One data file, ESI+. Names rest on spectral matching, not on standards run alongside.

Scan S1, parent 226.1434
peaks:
  - [56.0145, 2]
  - [71.0498, 5, "C4H7O+ loss of C8H13NO2"]
  - [86.0967, 3, "C5H12N+ loss of C7H8O3"]
  - [116.0706, 3, "C5H10NO2+ loss of C7H10O"]
  - [134.0597, 6]
  - [138.0910, 19, "C8H12NO+ loss of C4H8O2"]
  - [147.0242, 2]
  - [152.0703, 5, "C8H10NO2+ loss of C4H10O"]
  - [162.0910, 7, "C10H12NO+ loss of C2H8O2"]
  - [166.0853, 3, "C9H12NO2+ loss of C3H8O"]
  - [180.0646, 14]
  - [180.1006, 3, "C10H14NO2+ loss of C2H6O"]
  - [185.1272, 5]
  - [198.0760, 3]
  - [208.0965, 5]
  - [208.1324, 40, "C12H18NO2+ loss of H2O"]
  - [226.1428, 100, "precursor"]
Assignment: Ion C12H20NO3+, likely [M+H]+ of C12H19NO3; structure open. (p = 0.91). Eluted at 9.8 min.

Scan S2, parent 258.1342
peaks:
  - [98.0599, 9, "C5H8NO+ loss of C7H12O4"]
  - [125.0591, 27, "C7H9O2+ loss of C5H11NO3"]
  - [128.0702, 5, "C6H10NO2+ loss of C6H10O3"]
  - [139.1825, 6]
  - [152.0703, 8, "C8H10NO2+ loss of C4H10O3"]
  - [170.0802, 6, "C8H12NO3+ loss of C4H8O2"]
  - [178.0854, 10, "C10H12NO2+ loss of C2H8O3"]
  - [178.1232, 5, "C11H16NO+ loss of CH4O4"]
  - [179.1058, 5, "C11H15O2+ loss of CH5NO3"]
  - [186.0740, 6]
  - [194.1160, 11, "C11H16NO2+ loss of CH2O2 + H2O"]
  - [196.0509, 5]
  - [204.1005, 6, "C12H14NO2+ loss of 3 H2O"]
  - [212.1275, 8, "C11H18NO3+ loss of CH2O2"]
  - [214.0466, 19]
  - [222.1117, 22, "C12H16NO3+ loss of 2 H2O"]
  - [240.1221, 100, "C12H18NO4+ loss of H2O"]
  - [248.7213, 5]
  - [258.1320, 15, "precursor"]
Assignment: Ion C12H20NO5+, likely [M+H]+ of C12H19NO5; structure open. (p = 0.95). Eluted at 9.8 min.

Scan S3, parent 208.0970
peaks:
  - [120.0806, 100, "C8H10N+ phenylalanine immonium"]
  - [136.0754, 3]
  - [138.0907, 3]
  - [148.0757, 2]
  - [162.0545, 10]
  - [162.0908, 14, "C10H12NO+ loss of CH2O2"]
  - [166.0856, 31, "C9H12NO2+ loss of C2H2O"]
  - [190.1221, 3]
Assignment: Neutral formula C11H13NO3 ([M+H]+); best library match N-acetylphenylalanine, SMILES CC(=O)NC(Cc1ccccc1)C(=O)O. Compound class: Organic acids and derivatives / Carboxylic acids and derivatives. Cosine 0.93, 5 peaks. Eluted at 9.8 min.

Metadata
Organism or sample type: Streptomyces coelicolor
Instrument: Diones UltiMate 3000
Preparation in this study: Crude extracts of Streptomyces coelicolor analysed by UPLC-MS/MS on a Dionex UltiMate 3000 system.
Data set: Streptomyces data August 2019
